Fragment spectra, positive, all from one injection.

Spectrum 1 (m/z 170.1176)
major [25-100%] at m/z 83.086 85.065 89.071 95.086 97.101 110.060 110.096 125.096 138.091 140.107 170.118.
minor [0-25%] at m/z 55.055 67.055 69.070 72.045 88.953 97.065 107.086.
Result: Main product ions: 138.091 C8H12NO+, 110.060 C6H8NO+. The ion is C9H16NO2+. tR 2.5 min.

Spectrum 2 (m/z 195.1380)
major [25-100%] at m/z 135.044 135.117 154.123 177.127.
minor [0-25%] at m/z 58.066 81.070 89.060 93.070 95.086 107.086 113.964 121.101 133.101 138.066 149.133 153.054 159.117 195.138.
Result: Fragment formulas: 177.127 C12H17O+, 135.117 C10H15+, 107.086 C8H11+, 95.086 C7H11+. Ion C12H19O2+, likely [M+H]+ of C12H18O2; structure open. Likely class: Lactones. tR 2.5 min.

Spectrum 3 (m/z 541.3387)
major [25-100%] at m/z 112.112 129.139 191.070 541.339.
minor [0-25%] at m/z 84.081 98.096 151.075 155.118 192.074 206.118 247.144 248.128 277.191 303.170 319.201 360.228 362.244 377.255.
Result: Main product ions: 191.070 C11H11O3+, 129.139 C7H17N2+, 112.112 C7H14N+. Ion C30H45N4O5+, likely [M+H]+ of C30H44N4O5; structure open. tR 2.6 min.

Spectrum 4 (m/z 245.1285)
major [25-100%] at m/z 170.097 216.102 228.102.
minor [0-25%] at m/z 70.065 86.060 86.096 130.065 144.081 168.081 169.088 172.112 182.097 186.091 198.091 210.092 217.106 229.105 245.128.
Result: Fragment formulas: 228.102 C14H14NO2+, 216.102 C13H14NO2+, 182.097 C13H12N+, 170.097 C12H12N+, 168.081 C12H10N+, 144.081 C10H10N+. Ion C14H17N2O2+, likely [M+H]+ of C14H16N2O2; structure open. tR 2.6 min.
Candidates for C14H16N2O2 [M+H]+, with the chance of each: CCC1NC(C(=O)O)Cc2c1[nH]c1ccccc21 19% | CC1(C)NC(C(=O)O)Cc2c1[nH]c1ccccc21 6% | CCC1c2c([nH]c3ccccc23)CNC1C(=O)O 5% | O=C(O)CCC1NCCc2c1[nH]c1ccccc21 4% | something else 66%

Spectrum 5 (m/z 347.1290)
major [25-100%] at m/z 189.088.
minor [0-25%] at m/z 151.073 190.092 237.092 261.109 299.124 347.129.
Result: Unassigned. tR 2.6 min.

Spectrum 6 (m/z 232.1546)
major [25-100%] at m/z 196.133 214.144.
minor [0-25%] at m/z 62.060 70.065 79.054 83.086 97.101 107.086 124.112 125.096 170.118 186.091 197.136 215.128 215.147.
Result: Assigned ions: 214.144 C11H20NO3+, 196.133 C11H18NO2+, 125.096 C8H13O+, 97.101 C7H13+, 70.065 C4H8N+, 62.060 C2H8NO+. The ion is C11H22NO4+. Likely class: Hydroxy acids and derivatives. tR 2.6 min.

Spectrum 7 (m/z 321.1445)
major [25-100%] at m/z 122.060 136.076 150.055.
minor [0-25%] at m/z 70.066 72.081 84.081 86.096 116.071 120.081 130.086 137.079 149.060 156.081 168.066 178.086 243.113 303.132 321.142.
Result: Tentative composition C16H21N2O5+. tR 2.6 min.
Candidates for C16H20N2O5 [M+H]+, with the chance of each: CC1=C(O)C(=CO)C(CO)=CN1Cc1cnc(C)c(O)c1CO 7% | Cc1ncc(Cc2nc(C)c(O)c(CO)c2CO)c(CO)c1O 4% | Cc1ncc(CO)c(Cc2nc(C)c(O)c(CO)c2CO)c1O 4% | CC1=C(O)C(=CO)C(CO)=CN1Cc1c(CO)cnc(C)c1O 3% | something else 82%

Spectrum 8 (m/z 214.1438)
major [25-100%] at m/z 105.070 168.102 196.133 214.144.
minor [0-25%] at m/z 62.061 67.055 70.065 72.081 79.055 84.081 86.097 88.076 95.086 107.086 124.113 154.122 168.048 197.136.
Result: Peaks explained: 196.133 C11H18NO2+, 168.102 C9H14NO2+, 105.070 C8H9+. The ion is C11H20NO3+. tR 2.6 min.

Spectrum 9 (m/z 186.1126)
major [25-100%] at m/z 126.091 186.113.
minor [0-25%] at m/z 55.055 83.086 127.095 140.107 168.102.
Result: Fragments: 126.091 C7H12NO+, 83.086 C6H11+. The ion is C9H16NO3+. tR 2.6 min.

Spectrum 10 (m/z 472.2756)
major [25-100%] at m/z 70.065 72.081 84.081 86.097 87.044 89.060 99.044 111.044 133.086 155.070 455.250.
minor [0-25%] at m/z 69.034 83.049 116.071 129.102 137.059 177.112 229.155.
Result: Fragments: 455.250 C20H39O11+, 133.086 C6H13O3+, 89.060 C4H9O2+, 87.044 C4H7O2+. The ion is C20H42NO11+. tR 2.6 min.

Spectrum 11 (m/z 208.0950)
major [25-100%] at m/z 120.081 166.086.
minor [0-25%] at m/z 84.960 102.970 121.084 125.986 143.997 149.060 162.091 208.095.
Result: Unknown. tR 2.6 min.

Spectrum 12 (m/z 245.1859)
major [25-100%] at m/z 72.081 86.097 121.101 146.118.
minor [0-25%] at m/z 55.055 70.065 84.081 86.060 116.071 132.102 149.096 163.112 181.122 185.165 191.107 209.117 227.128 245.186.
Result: Fragment formulas: 86.097 C5H12N+, 72.081 C4H10N+. Ion C12H25N2O3+, likely [M+H]+ of C12H24N2O3; structure open. Likely class: Carboxylic acids and derivatives. tR 2.6 min.
Candidates for C12H24N2O3 [M+H]+, with the chance of each: COC(=O)C(CC(C)C)NC(=O)C(N)C(C)C 11% | something else 89%

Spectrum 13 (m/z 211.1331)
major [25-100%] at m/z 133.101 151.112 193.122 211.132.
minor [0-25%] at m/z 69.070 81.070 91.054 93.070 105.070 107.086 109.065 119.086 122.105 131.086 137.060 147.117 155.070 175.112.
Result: Losses: H2O (water) to 193.122, C2H4O2 (acetic acid) to 151.112. C12H18O3, seen as [M+H]+. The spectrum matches Jasmonic acid, CCC=CCC1C(=O)CCC1CC(=O)O (MSI level 2). Belongs to Lipids and lipid-like molecules > Fatty Acyls. tR 2.7 min.

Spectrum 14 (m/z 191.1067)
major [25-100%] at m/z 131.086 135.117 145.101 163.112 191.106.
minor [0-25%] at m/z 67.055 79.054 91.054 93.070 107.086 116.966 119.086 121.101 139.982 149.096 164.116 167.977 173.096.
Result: Assigned ions: 163.112 C11H15O+, 135.117 C10H15+, 131.086 C10H11+. The ion is C12H15O2+. tR 2.7 min.

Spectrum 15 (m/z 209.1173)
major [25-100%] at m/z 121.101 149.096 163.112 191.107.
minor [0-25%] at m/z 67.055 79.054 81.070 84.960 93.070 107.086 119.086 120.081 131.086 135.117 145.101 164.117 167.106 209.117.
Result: Assigned ions: 163.112 C11H15O+, 121.101 C9H13+. The ion is C12H17O3+. tR 2.7 min.

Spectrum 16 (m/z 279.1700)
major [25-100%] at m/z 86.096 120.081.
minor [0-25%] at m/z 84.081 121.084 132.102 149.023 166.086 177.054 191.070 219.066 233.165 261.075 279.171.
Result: Marker ions: 120.081 phenylalanine immonium, 86.096 leucine/isoleucine immonium. C15H22N2O3, [M+H]+: H-Leu-Phe-OH or an isomer (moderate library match). CC(C)CC(N)C(=O)NC(Cc1ccccc1)C(=O)O Ambiguous: H-Phe-Leu-OH (CC(C)CC(NC(=O)C(N)Cc1ccccc1)C(=O)O) fits too. tR 2.7 min.

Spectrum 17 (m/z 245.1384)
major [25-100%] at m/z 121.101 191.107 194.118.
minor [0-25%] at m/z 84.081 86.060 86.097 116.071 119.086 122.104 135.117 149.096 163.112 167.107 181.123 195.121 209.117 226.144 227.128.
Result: Main product ions: 191.107 C12H15O2+, 121.101 C9H13+. Ion C12H21O5+, likely [M+H]+ of C12H20O5; structure open. tR 2.7 min.

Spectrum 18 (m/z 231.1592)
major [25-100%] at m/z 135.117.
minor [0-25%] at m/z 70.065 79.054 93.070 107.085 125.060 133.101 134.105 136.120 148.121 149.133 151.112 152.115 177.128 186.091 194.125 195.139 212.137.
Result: Assigned ions: 177.128 C12H17O+, 135.117 C10H15+, 133.101 C10H13+, 93.070 C7H9+. Ion C12H23O4+, likely [M+H]+ of C12H22O4; structure open. tR 2.7 min.

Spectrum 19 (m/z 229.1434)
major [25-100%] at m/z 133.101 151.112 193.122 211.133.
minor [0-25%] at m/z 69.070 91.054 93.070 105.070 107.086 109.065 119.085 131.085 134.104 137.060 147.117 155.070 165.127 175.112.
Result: Peaks explained: 193.122 C12H17O2+, 151.112 C10H15O+, 133.101 C10H13+. Ion C12H21O4+, likely [M+H]+ of C12H20O4; structure open. tR 2.7 min.
Candidates for C12H20O4 [M+H]+, with the chance of each: 11-hydroxy-9,10-dihydrojasmonic acid, CC(O)CCCC1C(=O)CCC1CC(=O)O 9% | 12-hydroxy-9,10-dihydrojasmonic acid, O=C(O)CC1CCC(=O)C1CCCCCO 6% | CCC(O)CCC1C(=O)CCC1CC(=O)O (in silico) 3% | something else 82%

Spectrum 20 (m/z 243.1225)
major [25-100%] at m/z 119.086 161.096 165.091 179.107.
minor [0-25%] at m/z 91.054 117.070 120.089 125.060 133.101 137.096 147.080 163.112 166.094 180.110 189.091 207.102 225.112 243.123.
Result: Peaks explained: 179.107 C11H15O2+, 119.086 C9H11+. The ion is C12H19O5+. tR 2.7 min.

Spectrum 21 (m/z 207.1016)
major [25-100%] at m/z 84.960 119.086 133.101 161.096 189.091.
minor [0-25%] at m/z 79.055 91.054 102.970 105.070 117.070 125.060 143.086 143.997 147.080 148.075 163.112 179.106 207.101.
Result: Fragments: 189.091 C12H13O2+, 161.096 C11H13O+, 119.086 C9H11+. The ion is C12H15O3+. Possibly an in-source product of scan 20. tR 2.7 min.

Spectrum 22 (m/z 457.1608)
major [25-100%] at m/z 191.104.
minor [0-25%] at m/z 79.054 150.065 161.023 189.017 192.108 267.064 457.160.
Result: Unknown. tR 2.7 min.

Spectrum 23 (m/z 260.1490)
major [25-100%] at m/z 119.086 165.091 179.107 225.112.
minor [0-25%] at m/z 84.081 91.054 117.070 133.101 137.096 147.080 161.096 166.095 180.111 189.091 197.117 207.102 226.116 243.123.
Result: Ion C12H22NO5+, likely [M+NH4]+ of C12H18O5; structure open. tR 2.7 min.

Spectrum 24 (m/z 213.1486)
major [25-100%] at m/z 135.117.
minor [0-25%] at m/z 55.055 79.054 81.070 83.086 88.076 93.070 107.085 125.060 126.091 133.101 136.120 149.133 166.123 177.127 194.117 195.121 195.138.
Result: Fragments: 195.138 C12H19O2+, 177.127 C12H17O+, 135.117 C10H15+, 133.101 C10H13+. Ion C12H21O3+, likely [M+H]+ of C12H20O3; structure open. tR 2.8 min.
Candidates for C12H20O3 [M+H]+, with the chance of each: cucurbic acid, CCC=CCC1C(O)CCC1CC(=O)O 49% | CCC=CCC1CCC(O)C1CC(=O)O 4% | CCCCCC12OC(=O)CC1CCC2O 3% | something else 44%

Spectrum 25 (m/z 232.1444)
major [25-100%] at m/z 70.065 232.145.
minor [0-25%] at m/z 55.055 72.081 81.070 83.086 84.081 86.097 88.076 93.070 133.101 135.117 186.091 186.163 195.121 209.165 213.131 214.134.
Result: Fragments: 214.134 C13H16N3+, 186.091 C12H12NO+, 88.076 C4H10NO+, 84.081 C5H10N+, 81.070 C6H9+, 70.065 C4H8N+. Tentative composition C13H18N3O+. tR 2.8 min.

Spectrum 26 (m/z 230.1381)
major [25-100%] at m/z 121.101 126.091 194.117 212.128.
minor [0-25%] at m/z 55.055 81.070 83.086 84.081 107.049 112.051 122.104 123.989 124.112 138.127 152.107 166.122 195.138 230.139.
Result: Peaks explained: 212.128 C11H18NO3+, 194.117 C11H16NO2+, 126.091 C7H12NO+, 121.101 C9H13+. Ion C11H20NO4+, likely [M+H]+ of C11H19NO4; structure open. tR 2.8 min.

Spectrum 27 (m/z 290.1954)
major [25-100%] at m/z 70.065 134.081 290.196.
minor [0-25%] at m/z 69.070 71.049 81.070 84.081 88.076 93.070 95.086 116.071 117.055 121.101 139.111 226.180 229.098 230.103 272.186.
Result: Fragments: 134.081 C5H12NO3+, 70.065 C4H8N+. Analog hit: 3-hydroxynonanoyl proline | CCCCCCC(O)CC(=O)N1CCCC1C(=O)O | [M+H]+ | delta +18.0106 | +H2O. Ion formula C14H28NO5+. The link is tentative. tR 2.8 min.

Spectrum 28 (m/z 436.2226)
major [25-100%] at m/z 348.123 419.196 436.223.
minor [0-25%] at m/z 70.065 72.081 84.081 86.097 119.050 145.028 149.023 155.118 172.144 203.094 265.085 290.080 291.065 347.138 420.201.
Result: Assigned ions: 419.196 C25H27N2O4+, 348.123 C21H18NO4+, 265.085 C17H13O3+. Ion C25H30N3O4+, likely [M+H]+ of C25H29N3O4; structure open. tR 2.8 min.
Candidates for C25H29N3O4 [M+H]+, with the chance of each: Cadabicine, O=C1C=Cc2ccc(O)c(c2)Oc2ccc(cc2)C=CC(=O)NCCCNCCCCN1 19% | O=C1C=Cc2ccc(cc2)Oc2cc(ccc2O)C=CC(=O)NCCCNCCCCN1 (in silico) 6% | something else 75%

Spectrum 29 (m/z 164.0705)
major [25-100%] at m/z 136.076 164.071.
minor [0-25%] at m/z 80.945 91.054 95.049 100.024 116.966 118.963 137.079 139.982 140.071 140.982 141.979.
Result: The ion is C9H10NO2+. This ion alone may not settle the call. tR 2.8 min.

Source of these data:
Organism: Homo sapiens
Instrument: Q Exactive
This injection: method: C18 RP UHPLC positive, Q Exactive; treatment: stored dry (no buffer); material: stool
Study: Neurogerm Core buffer-stored samples.
Tags: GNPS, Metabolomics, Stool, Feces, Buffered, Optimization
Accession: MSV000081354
